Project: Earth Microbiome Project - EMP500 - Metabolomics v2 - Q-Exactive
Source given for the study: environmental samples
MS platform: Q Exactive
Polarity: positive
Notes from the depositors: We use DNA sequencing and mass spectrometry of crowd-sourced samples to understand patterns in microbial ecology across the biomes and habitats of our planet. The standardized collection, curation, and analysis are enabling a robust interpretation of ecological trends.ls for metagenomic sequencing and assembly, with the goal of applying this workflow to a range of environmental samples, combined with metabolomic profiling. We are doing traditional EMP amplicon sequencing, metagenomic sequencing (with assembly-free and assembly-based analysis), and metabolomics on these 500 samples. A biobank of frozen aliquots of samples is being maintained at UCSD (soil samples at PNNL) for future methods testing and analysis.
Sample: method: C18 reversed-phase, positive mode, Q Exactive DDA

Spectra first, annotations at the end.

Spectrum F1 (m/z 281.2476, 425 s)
71.0858 (1000)[C5H11+]  95.0856 (850)[C7H11+]  69.0702 (751)[C5H9+]  81.0701 (727)[C6H9+]  83.0857 (723)[C6H11+]  99.0805 (623)[C6H11O+]  97.1012 (583)[C7H13+]  109.1012 (470)[C8H13+]  67.0546 (411)[C5H7+]  55.0547 (353)[C4H7+]  57.0704 (274)[C4H9+]  281.2481 (219)[C18H33O2+ precursor]  107.0855 (194)[C8H11+]  133.1012 (190)[C10H13+]  147.1168 (188)[C11H15+]  93.0700 (185)[C7H9+]  149.1326 (183)[C11H17+]  123.1168 (180)[C9H15+]
Spectrum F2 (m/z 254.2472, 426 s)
254.2478 (1000)[C16H32NO+ precursor]  83.0857 (842)[C6H11+]  71.0858 (699)[C5H11+]  97.1012 (686)[C7H13+]  69.0702 (608)[C5H9+]  219.2108 (519)[C16H27+ loss of H2O + NH3]  81.0700 (441)[C6H9+]  95.0855 (438)[C7H11+]  57.0704 (387)[C4H9+]  99.0804 (344)  237.2213 (340)[C16H29O+ loss of NH3]  135.1168 (314)[C10H15+]  109.1012 (272)[C8H13+]  55.0547 (247)[C4H7+]  121.1012 (245)[C9H13+]  149.1325 (239)  114.0914 (231)[C6H12NO+]  100.0756 (209)[C5H10NO+]
Spectrum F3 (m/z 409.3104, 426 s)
69.0702 (1000)[C5H9+]  109.1013 (767)[C8H13+]  95.0855 (705)[C7H11+]  107.0856 (664)[C8H11+]  121.1012 (602)[C9H13+]  177.1636 (601)[C13H21+]  133.1009 (521)[C10H13+]  83.0856 (508)[C6H11+]  201.1643 (502)[C15H21+]  81.0700 (498)[C6H9+]  159.1169 (489)[C12H15+]  147.1169 (451)[C11H15+]  149.1328 (431)[C11H17+]  145.1012 (391)[C11H13+]  203.1794 (390)[C15H23+]  135.1166 (366)[C10H15+]  119.0856 (356)[C9H11+]  131.0860 (345)[C10H11+]

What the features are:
F1 (281.2476): Composition C18H33O2+; not identified further. Class: Fatty Acyls. Estimated probability 1.00.
Possible structures for C18H34O3 [M+H-H2O]+ (probability): 10-Oxooctadecanoic acid, CCCCCCCCC(=O)CCCCCCCCC(=O)O (0.30); FA 18:1+1O, CCCCCCCCC1OC1CCCCCCCC(=O)O (0.03); not listed (0.67)
F2 (254.2472): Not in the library, but it fragments like FA 18:1 amide offset by -28.0313 = -C2H4. (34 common, 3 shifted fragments) So [M+H]+ of C16H31NO. Suggests C2H4 fewer (chain two carbons shorter).
F3 (409.3104): Level 3: related to the [M+H-H2O]+ ion of methyl betulonate, C=C(C)C1CCC2(C(=O)OC)CCC3(C)C(CCC4C5(C)CCC(=O)C(C)(C)C5CCC43C)C12, with -C3H6 (-42.0470 Da). (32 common, 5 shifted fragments) That gives C28H41O2+. The link is tentative.
